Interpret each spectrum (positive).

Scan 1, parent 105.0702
51.0237 : 4 "C4H3+ (C4H6 lost)", 53.0395 : 21 "C4H5+ (C4H4 lost)", 69.9487 : 3, 77.0393 : 5 "C6H5+ (C2H4 lost)", 79.0549 : 70 "C6H7+ (C2H2 lost)", 95.0496 : 46, 103.0546 : 43, 105.0703 : 100 "C8H9+ (precursor)"
What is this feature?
Ion formula C8H9+; adduct and structure open. CE 27.5.

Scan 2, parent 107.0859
65.0394 : 17 "C5H5+ (C3H6 lost)", 79.0549 : 25 "C6H7+ (C2H4 lost)", 80.0501 : 4, 91.0548 : 100 "C7H7+ (CH4 lost)", 95.0497 : 5, 105.0703 : 27, 107.0859 : 19 "C8H11+ (precursor)"
Identity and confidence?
Ion formula C8H11+; adduct and structure open. CE 27.5.
Possible structures for C8H12O [M+H-H2O]+ (probability): 2,5-dimethylcyclohexa-2,4-dien-1-ol, CC1=CC=C(C)C(O)C1 (7%); 1,5-dimethylcyclohexa-2,4-dien-1-ol, CC1=CC=CC(C)(O)C1 (6%); 1,4-dimethylcyclohexa-2,4-dien-1-ol, CC1=CCC(C)(O)C=C1 (5%); none of these (82%)

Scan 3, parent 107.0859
65.0394 : 16 "C5H5+ (C3H6 lost)", 79.0549 : 17 "C6H7+ (C2H4 lost)", 80.0502 : 4, 91.0548 : 100 "C7H7+ (CH4 lost)", 95.0496 : 7, 105.0703 : 26, 107.0859 : 21 "C8H11+ (precursor)"
Which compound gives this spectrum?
Ion formula C8H11+; adduct and structure open. CE 27.5.
Possible structures for C8H12O [M+H-H2O]+ (probability): 2,5-dimethylcyclohexa-2,4-dien-1-ol, CC1=CC=C(C)C(O)C1 (7%); 1,5-dimethylcyclohexa-2,4-dien-1-ol, CC1=CC=CC(C)(O)C1 (6%); 1,4-dimethylcyclohexa-2,4-dien-1-ol, CC1=CCC(C)(O)C=C1 (5%); none of these (82%)

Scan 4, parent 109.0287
53.0395 : 59 "C4H5+ (C2O2 lost)", 81.0341 : 100 "C5H5O+ (CO lost)", 109.0287 : 14 "C6H5O2+ (precursor)"
Annotation?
Ion formula C6H5O2+; adduct and structure open. CE 27.5.
Possible structures (probability): 1,4-benzoquinone, O=C1C=CC(=O)C=C1 as [M+H]+ (27%); 5-Hydroxymethyl-2-furancarboxaldehyde, O=Cc1ccc(CO)o1 as [M+H-H2O]+ (10%); 1,2-Benzoquinone, O=C1C=CC=CC1=O as [M+H]+ (6%); none of these (57%)

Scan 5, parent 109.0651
53.0395 : 14 "C4H5+ (C3H4O lost)", 55.0187 : 10 "C3H3O+ (C4H6 lost)", 55.0551 : 6 "C4H7+ (C3H2O lost)", 65.0394 : 9 "C5H5+ (C2H4O lost)", 67.0550 : 44 "C5H7+ (C2H2O lost)", 68.0503 : 3, 69.0707 : 3, 79.0549 : 56 "C6H7+ (CH2O lost)", 81.0341 : 15 "C5H5O+ (C2H4 lost)", 81.0705 : 50 "C6H9+ (CO lost)", 91.0548 : 18 "C7H7+ (H2O lost)", 94.0418 : 7 "C6H6O+•", 95.0499 : 3 "C6H7O+ (CH2 lost)", 109.0651 : 100 "C7H9O+ (precursor)"
What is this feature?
Ion C7H9O+, likely [M+H]+ of C7H8O; structure open. CE 27.5.

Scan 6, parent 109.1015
53.0395 : 13 "C4H5+ (C4H8 lost)", 55.0551 : 12 "C4H7+ (C4H6 lost)", 65.0394 : 7 "C5H5+ (C3H8 lost)", 67.0550 : 100 "C5H7+ (C3H6 lost)", 68.0502 : 5, 69.0706 : 6 "C5H9+ (C3H4 lost)", 79.0549 : 18 "C6H7+ (C2H6 lost)", 81.0342 : 17, 81.0705 : 37 "C6H9+ (C2H4 lost)", 91.0547 : 5, 94.0419 : 4, 109.1015 : 29 "C8H13+ (precursor)"
Which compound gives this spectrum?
Ion formula C8H13+; adduct and structure open. CE 27.5.

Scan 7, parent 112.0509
67.0300 : 2 "C3H3N2+ (CH3NO lost)", 68.0138 : 2 "C3H2NO+ (CH4N2 lost)", 69.0455 : 11 "C3H5N2+ (HNCO lost)", 70.0295 : 2, 84.0812 : 1, 94.0406 : 6 "C4H4N3+ (H2O lost)", 95.0245 : 37 "C4H3N2O+ (NH3 lost)", 112.0509 : 100 "C4H6N3O+ (precursor)"
Best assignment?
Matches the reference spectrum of Cytosine. Formula C4H5N3O, ion [M+H]+, structure N=c1ccnc(O)[nH]1. CE 27.5.

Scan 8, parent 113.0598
57.0344 : 100 "C3H5O+ (C3H4O lost)", 65.0394 : 8 "C5H5+ (CH4O2 lost)", 67.0550 : 70 "C5H7+ (CH2O2 lost)", 70.0295 : 15, 71.0498 : 8 "C4H7O+ (C2H2O lost)", 71.9410 : 23, 71.9527 : 11, 72.9379 : 37, 85.0654 : 30 "C5H9O+ (CO lost)", 90.9482 : 15, 95.0497 : 32 "C6H7O+ (H2O lost)", 96.0085 : 11, 108.9584 : 7, 113.0600 : 18 "C6H9O2+ (precursor)"
Best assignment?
Ion formula C6H9O2+; adduct and structure open. CE 27.5.

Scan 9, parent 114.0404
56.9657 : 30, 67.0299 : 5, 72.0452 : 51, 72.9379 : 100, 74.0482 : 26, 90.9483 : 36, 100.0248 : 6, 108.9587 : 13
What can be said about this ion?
No annotation. CE 27.5.

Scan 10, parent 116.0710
70.0659 : 100 "C4H8N+ pyrrolinium (proline/pyrrolidine immonium)", 74.9383 : 5, 116.0709 : 6 "C5H10NO2+ (precursor)"
Which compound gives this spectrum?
C5H9NO2, seen as [M+H]+; assigned to Proline, O=C(O)C1CCCN1. Likely class: Carboxylic acids and derivatives. CE 27.5.
Possible structures for C5H9NO2 [M+H]+ (probability): Proline, O=C(O)C1CCCN1 (91%); none of these (9%)

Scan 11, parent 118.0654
58.0660 : 9, 59.0612 : 7, 59.0737 : 5, 60.0451 : 4, 65.0394 : 5 "C5H5+ (C3H3N lost)", 69.9312 : 5, 72.0450 : 4, 76.9337 : 25, 91.0548 : 86 "C7H7+ (HCN lost)", 94.9440 : 7, 95.0498 : 8, 118.0654 : 100 "C8H8N+ (precursor)"
Best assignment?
Ion formula C8H8N+; adduct and structure open. CE 27.5.

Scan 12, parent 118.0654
59.0737 : 3, 76.9336 : 16, 91.0548 : 70 "C7H7+ (HCN lost)", 94.9442 : 5, 95.0496 : 4, 118.0654 : 100 "C8H8N+ (precursor)"
Best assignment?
Ion formula C8H8N+; adduct and structure open. CE 27.5.

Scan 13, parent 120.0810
53.0395 : 5 "C4H5+ (C4H5N lost)", 65.0394 : 7 "C5H5+ (C3H5N lost)", 79.0549 : 6 "C6H7+ (C2H3N lost)", 91.0548 : 16 "C7H7+ (CH3N lost)", 92.0500 : 7 "C6H6N+ (C2H4 lost)", 92.0581 : 7, 93.0704 : 21 "C7H9+ (HCN lost)", 95.0497 : 12, 103.0546 : 100 "C8H7+ (NH3 lost)", 105.0705 : 5, 120.0810 : 85 "C8H10N+ (precursor)"
Annotation?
Ion formula C8H10N+; adduct and structure open. CE 27.5.

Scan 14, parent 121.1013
53.0395 : 10 "C4H5+ (C5H8 lost)", 55.0551 : 4 "C4H7+ (C5H6 lost)", 65.0394 : 4 "C5H5+ (C4H8 lost)", 79.0549 : 50 "C6H7+ (C3H6 lost)", 91.0547 : 20 "C7H7+ (C2H6 lost)", 93.0704 : 25 "C7H9+ (C2H4 lost)", 95.0497 : 19, 103.0546 : 23, 105.0456 : 5, 105.0702 : 100 "C8H9+ (CH4 lost)", 106.0788 : 7, 107.0733 : 11, 119.0859 : 12, 121.1014 : 35 "C9H13+ (precursor)"
Best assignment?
Ion formula C9H13+; adduct and structure open. Likely class: Benzene and substituted derivatives. CE 27.5.

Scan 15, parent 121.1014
53.0395 : 11 "C4H5+ (C5H8 lost)", 55.0551 : 6 "C4H7+ (C5H6 lost)", 65.0394 : 10 "C5H5+ (C4H8 lost)", 79.0549 : 57 "C6H7+ (C3H6 lost)", 91.0548 : 38 "C7H7+ (C2H6 lost)", 93.0704 : 55 "C7H9+ (C2H4 lost)", 95.0497 : 27, 103.0547 : 26, 105.0452 : 6, 105.0703 : 100 "C8H9+ (CH4 lost)", 106.0787 : 8, 107.0734 : 12, 119.0859 : 14, 121.1014 : 37 "C9H13+ (precursor)"
Which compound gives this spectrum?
Ion formula C9H13+; adduct and structure open. Likely class: Benzene and substituted derivatives. CE 27.5.

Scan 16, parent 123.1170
53.0395 : 10 "C4H5+ (C5H10 lost)", 55.0551 : 7 "C4H7+ (C5H8 lost)", 67.0550 : 22 "C5H7+ (C4H8 lost)", 77.0392 : 6, 79.0549 : 25 "C6H7+ (C3H8 lost)", 80.0501 : 23, 81.0705 : 100 "C6H9+ (C3H6 lost)", 95.0497 : 50, 95.0860 : 18 "C7H11+ (C2H4 lost)", 96.0449 : 20, 100.0249 : 6, 105.0340 : 7, 119.0192 : 8, 123.1170 : 18 "C9H15+ (precursor)"
Which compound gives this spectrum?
Ion formula C9H15+; adduct and structure open. CE 27.5.

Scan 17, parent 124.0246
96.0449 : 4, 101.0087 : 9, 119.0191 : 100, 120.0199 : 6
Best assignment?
Unknown. CE 27.5.

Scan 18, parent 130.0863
56.0503 : 4 "C3H6N+ (C3H6O2 lost)", 84.0814 : 100 "C5H10N+ (CH2O2 lost)", 130.0864 : 7 "C6H12NO2+ (precursor)"
What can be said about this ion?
Ion C6H12NO2+, likely [M+H]+ of C6H11NO2; structure open. CE 27.5.
Possible structures for C6H11NO2 [M+H]+ (probability): Pipecolic acid, O=C(O)C1CCCCN1 (24%); 2-(aziridin-1-yl)butanoic acid, CCC(C(=O)O)N1CC1 (5%); none of these (71%)

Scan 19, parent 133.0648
79.0549 : 20 "C6H7+ (C3H2O lost)", 91.0548 : 18 "C7H7+ (C2H2O lost)", 95.0498 : 5 "C6H7O+ (C3H2 lost)", 103.0547 : 13 "C8H7+ (CH2O lost)", 105.0703 : 100 "C8H9+ (CO lost)", 115.0546 : 7 "C9H7+ (H2O lost)", 118.0417 : 6, 131.0858 : 4, 133.0650 : 38 "C9H9O+ (precursor)"
Annotation?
Ion C9H9O+, likely [M+H]+ of C9H8O; structure open. CE 27.5.
Possible structures for C9H8O [M+H]+ (probability): 6-methyl-1-benzofuran, Cc1ccc2ccoc2c1 (4%); 4-Methylbenzofuran, Cc1cccc2occc12 (3%); 5-methyl-1-benzofuran, Cc1ccc2occc2c1 (3%); none of these (90%)

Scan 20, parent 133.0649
79.0549 : 20 "C6H7+ (C3H2O lost)", 91.0548 : 16 "C7H7+ (C2H2O lost)", 95.0497 : 7 "C6H7O+ (C3H2 lost)", 103.0547 : 14 "C8H7+ (CH2O lost)", 105.0703 : 100 "C8H9+ (CO lost)", 115.0546 : 7 "C9H7+ (H2O lost)", 117.0703 : 4, 118.0414 : 4, 133.0649 : 45 "C9H9O+ (precursor)"
Best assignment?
Ion C9H9O+, likely [M+H]+ of C9H8O; structure open. CE 27.5.
Possible structures for C9H8O [M+H]+ (probability): 6-methyl-1-benzofuran, Cc1ccc2ccoc2c1 (4%); 4-Methylbenzofuran, Cc1cccc2occc12 (3%); 5-methyl-1-benzofuran, Cc1ccc2occc2c1 (3%); none of these (90%)

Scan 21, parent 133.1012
55.0551 : 6 "C4H7+ (C6H6 lost)", 79.0549 : 10 "C6H7+ (C4H6 lost)", 91.0548 : 52 "C7H7+ (C3H6 lost)", 103.0547 : 4 "C8H7+ (C2H6 lost)", 105.0703 : 100 "C8H9+ (C2H4 lost)", 106.0735 : 5, 115.0544 : 5, 117.0701 : 5 "C9H9+ (CH4 lost)", 118.0783 : 4, 131.0856 : 8, 133.1013 : 46 "C10H13+ (precursor)"
Which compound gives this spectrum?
Ion formula C10H13+; adduct and structure open. Likely class: Benzene and substituted derivatives. CE 27.5.

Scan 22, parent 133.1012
55.0551 : 5 "C4H7+ (C6H6 lost)", 79.0549 : 14 "C6H7+ (C4H6 lost)", 91.0548 : 37 "C7H7+ (C3H6 lost)", 93.0704 : 9 "C7H9+ (C3H4 lost)", 95.0497 : 5, 103.0547 : 8 "C8H7+ (C2H6 lost)", 105.0703 : 100 "C8H9+ (C2H4 lost)", 115.0545 : 12, 117.0702 : 14 "C9H9+ (CH4 lost)", 118.0780 : 14 "C9H10+•", 131.0856 : 12, 133.1013 : 94 "C10H13+ (precursor)"
Identity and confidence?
Ion formula C10H13+; adduct and structure open. Likely class: Benzene and substituted derivatives. CE 27.5.

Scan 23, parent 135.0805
55.0187 : 14 "C3H3O+ (C6H8 lost)", 65.0393 : 6 "C5H5+ (C4H6O lost)", 67.0550 : 19 "C5H7+ (C4H4O lost)", 79.0549 : 100 "C6H7+ (C3H4O lost)", 81.0706 : 6 "C6H9+ (C3H2O lost)", 91.0548 : 60 "C7H7+ (C2H4O lost)", 93.0704 : 37 "C7H9+ (C2H2O lost)", 95.0497 : 13 "C6H7O+ (C3H4 lost)", 105.0703 : 30 "C8H9+ (CH2O lost)", 107.0495 : 12 "C7H7O+ (C2H4 lost)", 107.0859 : 39 "C8H11+ (CO lost)", 115.0545 : 13, 117.0702 : 15 "C9H9+ (H2O lost)", 135.0805 : 41 "C9H11O+ (precursor)"
What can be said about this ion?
Ion formula C9H11O+; adduct and structure open. CE 27.5.

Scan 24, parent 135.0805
65.0394 : 4 "C5H5+ (C4H6O lost)", 67.0551 : 8 "C5H7+ (C4H4O lost)", 79.0549 : 100 "C6H7+ (C3H4O lost)", 91.0548 : 36 "C7H7+ (C2H4O lost)", 93.0704 : 18 "C7H9+ (C2H2O lost)", 95.0497 : 11 "C6H7O+ (C3H4 lost)", 105.0703 : 31 "C8H9+ (CH2O lost)", 107.0497 : 4 "C7H7O+ (C2H4 lost)", 107.0860 : 18 "C8H11+ (CO lost)", 115.0546 : 7, 117.0702 : 6 "C9H9+ (H2O lost)", 135.0805 : 22 "C9H11O+ (precursor)"
What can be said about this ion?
Ion formula C9H11O+; adduct and structure open. CE 27.5.

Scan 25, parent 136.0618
67.0298 : 1 "C3H3N2+ (C2H3N3 lost)", 91.0549 : 1, 92.0249 : 1 "C4H2N3+ (CH4N2 lost)", 94.0405 : 6 "C4H4N3+ (CH2N2 lost)", 109.0513 : 1 "C4H5N4+ (HCN lost)", 112.0509 : 1, 119.0355 : 17 "C5H3N4+ (NH3 lost)", 136.0618 : 100 "C5H6N5+ (precursor)"
Annotation?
Ion formula C5H6N5+; adduct and structure open. CE 27.5.

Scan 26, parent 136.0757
65.0394 : 4 "C5H5+ (C3H5NO lost)", 91.0548 : 100 "C7H7+ (CH3NO lost)", 94.0415 : 7, 107.0495 : 5 "C7H7O+ (CH3N lost)", 109.0110 : 4, 109.0651 : 5 "C7H9O+ (HCN lost)", 118.0655 : 17 "C8H8N+ (H2O lost)", 119.0357 : 12, 119.0493 : 16 "C8H7O+ (NH3 lost)", 122.0366 : 6, 136.0756 : 16 "C8H10NO+ (precursor)"
Annotation?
Ion formula C8H10NO+; adduct and structure open. Likely class: Benzene and substituted derivatives. CE 27.5.

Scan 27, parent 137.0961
67.0550 : 73 "C5H7+ (C4H6O lost)", 79.0549 : 17 "C6H7+ (C3H6O lost)", 81.0706 : 31 "C6H9+ (C3H4O lost)", 91.0548 : 39 "C7H7+ (C2H6O lost)", 94.0418 : 37 "C6H6O+•", 95.0498 : 19 "C6H7O+ (C3H6 lost)", 95.0860 : 14 "C7H11+ (C2H2O lost)", 107.0496 : 34 "C7H7O+ (C2H6 lost)", 109.0651 : 51 "C7H9O+ (C2H4 lost)", 109.1015 : 48 "C8H13+ (CO lost)", 119.0858 : 20 "C9H11+ (H2O lost)", 122.0365 : 39, 122.0728 : 100 "C8H10O+•", 137.0961 : 77 "C9H13O+ (precursor)"
What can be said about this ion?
Ion C9H13O+, likely [M+H]+ of C9H12O; structure open. CE 27.5.
Possible structures for C9H12O [M+H]+ (probability): Mesitol, Cc1cc(C)c(O)c(C)c1 (40%); 2,4,4-trimethylcyclohexa-2,5-dien-1-one, CC1=CC(C)(C)C=CC1=O (20%); 2,3,6-Trimethylphenol, Cc1ccc(C)c(O)c1C (6%); 3,4,5-trimethylphenol, Cc1cc(O)cc(C)c1C (5%); 2,3,5-trimethylphenol, Cc1cc(C)c(C)c(O)c1 (4%); none of these (25%)

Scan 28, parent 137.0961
66.0472 : 10, 67.0550 : 34 "C5H7+ (C4H6O lost)", 79.0549 : 11 "C6H7+ (C3H6O lost)", 81.0705 : 16 "C6H9+ (C3H4O lost)", 91.0548 : 20 "C7H7+ (C2H6O lost)", 94.0418 : 53 "C6H6O+•", 95.0860 : 10 "C7H11+ (C2H2O lost)", 107.0495 : 28 "C7H7O+ (C2H6 lost)", 109.1015 : 30 "C8H13+ (CO lost)", 119.0858 : 16 "C9H11+ (H2O lost)", 121.0651 : 10 "C8H9O+ (CH4 lost)", 122.0365 : 63, 122.0728 : 100 "C8H10O+•", 137.0961 : 67 "C9H13O+ (precursor)"
Identity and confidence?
Ion C9H13O+, likely [M+H]+ of C9H12O; structure open. CE 27.5.
Possible structures for C9H12O [M+H]+ (probability): Mesitol, Cc1cc(C)c(O)c(C)c1 (40%); 2,4,4-trimethylcyclohexa-2,5-dien-1-one, CC1=CC(C)(C)C=CC1=O (20%); 2,3,6-Trimethylphenol, Cc1ccc(C)c(O)c1C (6%); 3,4,5-trimethylphenol, Cc1cc(O)cc(C)c1C (5%); 2,3,5-trimethylphenol, Cc1cc(C)c(C)c(O)c1 (4%); none of these (25%)

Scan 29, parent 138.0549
65.0394 : 2 "C5H5+ (C2H3NO2 lost)", 67.0550 : 1 "C5H7+ (C2HNO2 lost)", 92.0500 : 5 "C6H6N+ (CH2O2 lost)", 93.0578 : 2, 94.0657 : 28 "C6H8N+ (CO2 lost)", 96.0449 : 5 "C5H6NO+ (C2H2O lost)", 110.0604 : 27 "C6H8NO+ (CO lost)", 138.0550 : 100 "C7H8NO2+ (precursor)"
Annotation?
Ion formula C7H8NO2+; adduct and structure open. Likely class: Pyridines and derivatives. CE 27.5.

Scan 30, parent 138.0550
65.0394 : 2 "C5H5+ (C2H3NO2 lost)", 67.0551 : 1 "C5H7+ (C2HNO2 lost)", 92.0500 : 4 "C6H6N+ (CH2O2 lost)", 93.0578 : 1, 94.0657 : 24 "C6H8N+ (CO2 lost)", 96.0449 : 4 "C5H6NO+ (C2H2O lost)", 110.0604 : 23 "C6H8NO+ (CO lost)", 138.0549 : 100 "C7H8NO2+ (precursor)"
Best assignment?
Ion formula C7H8NO2+; adduct and structure open. Likely class: Pyridines and derivatives. CE 27.5.

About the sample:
Organism listed for the study: Albizia julibrissin
Mass spectrometer: Q Exactive
Title: Reference metabolome of Albizia julibrissin, several tissues, redundant spectra removed
